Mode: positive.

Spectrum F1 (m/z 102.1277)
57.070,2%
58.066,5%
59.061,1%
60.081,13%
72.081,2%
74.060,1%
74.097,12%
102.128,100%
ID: The ion is C6H16N+. Likely class: Organonitrogen compounds. Observed at 707 s.
Peak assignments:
- 57.070 = C4H9+ loss of C2H7N
- 58.066 = C3H8N+ loss of C3H8
- 60.081 = C3H10N+ loss of C3H6
- 72.081 = C4H10N+ loss of C2H6
- 74.097 = C4H12N+ loss of C2H4
- 102.128 = precursor

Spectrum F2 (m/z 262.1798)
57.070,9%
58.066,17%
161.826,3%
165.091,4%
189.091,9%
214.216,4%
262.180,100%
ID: The ion is C16H24NO2+. Observed at 709 s.
Peak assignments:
- 57.070 = C4H9+
- 58.066 = C3H8N+
- 165.091 = C10H13O2+ loss of C6H11N
- 189.091 = C12H13O2+ loss of C4H11N
- 262.180 = precursor

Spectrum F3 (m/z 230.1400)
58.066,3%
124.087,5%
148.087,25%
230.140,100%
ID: C12H16N5+; most likely C12H15N5 as [M+H]+. No structure assigned. Observed at 706 s.
Peak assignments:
- 58.066 = C3H8N+
- 124.087 = C6H10N3+
- 148.087 = C8H10N3+ loss of C4H6N2
- 230.140 = precursor

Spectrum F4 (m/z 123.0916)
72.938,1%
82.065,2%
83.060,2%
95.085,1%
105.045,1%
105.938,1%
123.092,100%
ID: The ion is C7H11N2+. Observed at 704 s.
Peak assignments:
- 82.065 = C5H8N+ loss of C2H3N
- 83.060 = C4H7N2+ loss of C3H4
- 123.092 = precursor

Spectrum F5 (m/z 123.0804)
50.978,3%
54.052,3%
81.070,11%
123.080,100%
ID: The ion is C8H11O+. Observed at 676 s.
Peak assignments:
- 81.070 = C6H9+ loss of C2H2O
- 123.080 = precursor

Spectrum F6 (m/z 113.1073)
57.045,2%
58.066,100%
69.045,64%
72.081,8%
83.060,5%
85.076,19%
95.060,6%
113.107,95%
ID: C6H13N2+; most likely C6H12N2 as [M+H]+. No structure assigned. Likely class: Organonitrogen compounds. Observed at 704 s.
Structure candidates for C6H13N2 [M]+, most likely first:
- cyanomethyl-ethyl-dimethylazanium, CC[N+](C)(C)CC#N (15%)
- not listed (85%)
Peak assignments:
- 58.066 = C3H8N+ loss of C3H5N
- 69.045 = C3H5N2+ loss of C3H8
- 72.081 = C4H10N+ loss of C2H3N
- 83.060 = C4H7N2+ loss of C2H6
- 85.076 = C4H9N2+ loss of C2H4
- 113.107 = precursor

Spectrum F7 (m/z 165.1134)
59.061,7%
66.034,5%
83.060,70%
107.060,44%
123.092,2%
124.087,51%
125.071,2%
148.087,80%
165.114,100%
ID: The ion is C8H13N4+. Observed at 708 s.
Peak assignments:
- 59.061 = C2H7N2+
- 66.034 = C4H4N+ loss of C4H9N3
- 83.060 = C4H7N2+ loss of C4H6N2
- 107.060 = C6H7N2+ loss of C2H6N2
- 124.087 = C6H10N3+ loss of C2H3N
- 148.087 = C8H10N3+ loss of NH3
- 165.114 = precursor

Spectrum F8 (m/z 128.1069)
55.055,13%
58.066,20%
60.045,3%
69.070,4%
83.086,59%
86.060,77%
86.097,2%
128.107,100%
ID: C7H14NO+; most likely C7H13NO as [M+H]+. No structure assigned. Observed at 708 s.
Peak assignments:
- 55.055 = C4H7+ loss of C3H7NO
- 58.066 = C3H8N+ loss of C4H6O
- 60.045 = C2H6NO+ loss of C5H8
- 69.070 = C5H9+ loss of C2H5NO
- 83.086 = C6H11+ loss of CH3NO
- 86.060 = C4H8NO+ loss of C3H6
- 128.107 = precursor

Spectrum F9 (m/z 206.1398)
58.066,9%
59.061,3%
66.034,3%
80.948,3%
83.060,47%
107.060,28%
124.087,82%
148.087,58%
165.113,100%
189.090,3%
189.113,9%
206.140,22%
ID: The ion is C10H16N5+. Observed at 709 s.
Peak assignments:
- 58.066 = C3H8N+
- 83.060 = C4H7N2+
- 107.060 = C6H7N2+ loss of C4H9N3
- 124.087 = C6H10N3+ loss of C4H6N2
- 148.087 = C8H10N3+ loss of C2H6N2
- 165.113 = C8H13N4+ loss of C2H3N
- 189.113 = C10H13N4+ loss of NH3
- 206.140 = precursor

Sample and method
Source given for the study: environmental samples
MS platform: Q Exactive
Preparation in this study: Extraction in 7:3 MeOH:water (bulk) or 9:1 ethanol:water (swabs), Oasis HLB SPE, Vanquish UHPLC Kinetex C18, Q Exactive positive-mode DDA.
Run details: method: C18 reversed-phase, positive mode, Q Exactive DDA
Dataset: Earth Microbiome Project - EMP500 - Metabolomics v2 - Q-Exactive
